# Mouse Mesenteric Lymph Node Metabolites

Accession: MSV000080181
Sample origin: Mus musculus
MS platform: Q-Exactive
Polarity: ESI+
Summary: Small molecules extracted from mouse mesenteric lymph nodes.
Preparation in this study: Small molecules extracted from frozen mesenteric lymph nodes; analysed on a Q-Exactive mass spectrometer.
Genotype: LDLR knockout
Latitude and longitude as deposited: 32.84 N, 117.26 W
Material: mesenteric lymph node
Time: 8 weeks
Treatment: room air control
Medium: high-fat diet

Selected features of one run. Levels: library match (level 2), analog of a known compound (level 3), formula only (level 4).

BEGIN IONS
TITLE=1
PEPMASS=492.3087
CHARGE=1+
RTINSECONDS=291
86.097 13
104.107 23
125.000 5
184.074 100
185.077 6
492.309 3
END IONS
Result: LPC 16:2, C24H46NO7P, [M+H]+; lysophosphatidylcholine by its class-specific fragments.
Annotated peaks: 86.097 C5H12N+; 104.107 C5H14NO+; 125.000 C2H6O4P+; 184.074 C5H15NO4P+; 492.309 precursor

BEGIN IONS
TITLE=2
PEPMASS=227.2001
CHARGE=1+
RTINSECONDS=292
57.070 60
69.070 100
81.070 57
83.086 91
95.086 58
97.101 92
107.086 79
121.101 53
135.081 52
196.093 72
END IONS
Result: Ion formula C14H27O2+; adduct and structure open. Estimated probability 1.00.
Annotated peaks: 57.070 C4H9+; 69.070 C5H9+; 81.070 C6H9+; 83.086 C6H11+; 95.086 C7H11+; 97.101 C7H13+; 107.086 C8H11+; 121.101 C9H13+

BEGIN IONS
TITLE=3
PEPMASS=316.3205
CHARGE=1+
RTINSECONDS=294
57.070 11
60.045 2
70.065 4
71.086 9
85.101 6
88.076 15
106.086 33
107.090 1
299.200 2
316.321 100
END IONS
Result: Ion formula C19H42NO2+; adduct and structure open. Estimated probability 1.00.
Annotated peaks: 57.070 C4H9+; 71.086 C5H11+; 85.101 C6H13+; 316.321 precursor

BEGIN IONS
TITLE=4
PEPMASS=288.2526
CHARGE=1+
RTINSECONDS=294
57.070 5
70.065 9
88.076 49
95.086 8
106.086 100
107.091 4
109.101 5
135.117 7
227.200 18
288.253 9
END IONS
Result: Level 2: Lauryl diethanolamide | C16H33NO3 | [M+H]+ | CCCCCCCCCCCC(=O)N(CCO)CCO Chain isomers are possible.
Annotated peaks: 57.070 C4H9+; 70.065 C4H8N+; 88.076 C4H10NO+; 95.086 C7H11+; 106.086 C4H12NO2+; 109.101 C8H13+; 227.200 C14H27O2+ (C2H7NO lost); 288.253 precursor

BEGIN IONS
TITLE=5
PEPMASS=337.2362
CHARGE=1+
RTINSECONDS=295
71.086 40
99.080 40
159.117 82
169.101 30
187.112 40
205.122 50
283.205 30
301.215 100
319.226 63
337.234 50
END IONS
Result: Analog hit: 13,14-dihydro-15-keto Prostaglandin E1 | CCCCCC(=O)CCC1C(O)CC(=O)C1CCCCCCC(=O)O | [M+H]+ | delta -18.0106 | -H2O. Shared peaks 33, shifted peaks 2. That gives C20H33O4+. Reads as water lost: an anhydro form, or an in-source dehydration ion of the same compound. Treat the relationship as a lead only.
Annotated peaks: 71.086 C5H11+; 99.080 C6H11O+; 159.117 C12H15+; 169.101 C13H13+; 205.122 C13H17O2+; 283.205 C20H27O+ (3 H2O lost); 301.215 C20H29O2+ (2 H2O lost); 319.226 C20H31O3+ (H2O lost); 337.234 precursor

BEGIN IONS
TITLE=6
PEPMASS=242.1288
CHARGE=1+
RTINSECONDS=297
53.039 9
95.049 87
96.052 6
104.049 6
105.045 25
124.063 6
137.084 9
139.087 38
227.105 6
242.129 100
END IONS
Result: C14H16N3O+; most likely C14H15N3O as [M+H]+. No structure assigned. Estimated probability 0.99.
Annotated peaks: 53.039 C4H5+; 95.049 C6H7O+; 104.049 C7H6N+; 105.045 C6H5N2+; 139.087 C7H11N2O+; 242.129 precursor
Candidates for C14H15N3O [M+H]+, with the chance of each: 2-methoxy-5-methyl-4-phenyldiazenylaniline, COc1cc(N=Nc2ccccc2)c(C)cc1N 46%; 5-methoxy-2-methyl-4-phenyldiazenylaniline, COc1cc(N)c(C)cc1N=Nc1ccccc1 9%; 5-methoxy-2-methyl-3-phenyldiazenylaniline, COc1cc(N)c(C)c(N=Nc2ccccc2)c1 4%; none of these 41%

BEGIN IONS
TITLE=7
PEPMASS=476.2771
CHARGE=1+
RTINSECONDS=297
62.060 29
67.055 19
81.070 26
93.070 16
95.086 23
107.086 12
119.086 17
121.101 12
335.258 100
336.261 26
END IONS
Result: Ion formula C23H43NO7P+; adduct and structure open. Class: Glycerophospholipids. Estimated probability 1.00.
Annotated peaks: 62.060 C2H8NO+; 67.055 C5H7+; 81.070 C6H9+; 93.070 C7H9+; 95.086 C7H11+; 107.086 C8H11+; 119.086 C9H11+; 121.101 C9H13+; 335.258 C21H35O3+

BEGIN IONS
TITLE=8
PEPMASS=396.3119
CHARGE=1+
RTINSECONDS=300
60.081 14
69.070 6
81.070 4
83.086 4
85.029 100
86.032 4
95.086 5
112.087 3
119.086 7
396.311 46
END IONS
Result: Ion formula C23H42NO4+; adduct and structure open. Estimated probability 1.00.
Annotated peaks: 60.081 C3H10N+; 69.070 C5H9+; 85.029 C4H5O2+; 95.086 C7H11+; 119.086 C9H11+; 396.311 precursor

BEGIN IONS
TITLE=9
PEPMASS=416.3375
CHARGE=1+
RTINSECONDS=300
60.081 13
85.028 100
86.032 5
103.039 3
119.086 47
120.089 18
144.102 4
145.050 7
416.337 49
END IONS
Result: Level 3: CAR 16:0;O | C23H45NO5 | [M+H]+.
Annotated peaks: 60.081 C3H10N+; 85.028 C4H5O2+; 119.086 C9H11+; 145.050 C6H9O4+; 416.337 precursor

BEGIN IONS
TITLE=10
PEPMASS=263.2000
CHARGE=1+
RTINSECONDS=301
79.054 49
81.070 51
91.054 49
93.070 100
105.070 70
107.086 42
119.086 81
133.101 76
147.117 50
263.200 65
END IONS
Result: Ion formula C17H27O2+; adduct and structure open. Estimated probability 1.00.
Annotated peaks: 79.054 C6H7+; 81.070 C6H9+; 91.054 C7H7+; 93.070 C7H9+; 105.070 C8H9+; 107.086 C8H11+; 119.086 C9H11+; 133.101 C10H13+; 147.117 C11H15+; 263.200 precursor

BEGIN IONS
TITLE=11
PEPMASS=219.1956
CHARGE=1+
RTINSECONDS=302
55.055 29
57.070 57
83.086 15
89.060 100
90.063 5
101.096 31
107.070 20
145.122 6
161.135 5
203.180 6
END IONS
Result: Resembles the [M+H]+ spectrum of Tetraethyleneglycol monobutyl ether (CCCCOCCOCCOCCOCCO, m/z 251.1853); the precursor differs by -O2. (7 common, 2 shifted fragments) Ion C12H27O3+, neutral C12H26O3. The formula is firmer than the structure.
Annotated peaks: 55.055 C4H7+; 57.070 C4H9+; 83.086 C6H11+; 101.096 C6H13O+; 107.070 C4H11O3+; 145.122 C8H17O2+ (C4H10O lost)

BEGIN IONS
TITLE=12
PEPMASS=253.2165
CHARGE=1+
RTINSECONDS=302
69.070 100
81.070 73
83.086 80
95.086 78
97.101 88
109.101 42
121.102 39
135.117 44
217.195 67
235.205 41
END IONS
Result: Ion formula C16H29O2+; adduct and structure open. Estimated probability 1.00.
Annotated peaks: 69.070 C5H9+; 81.070 C6H9+; 83.086 C6H11+; 95.086 C7H11+; 97.101 C7H13+; 109.101 C8H13+; 121.102 C9H13+; 135.117 C10H15+; 217.195 C16H25+ (2 H2O lost); 235.205 C16H27O+ (H2O lost)
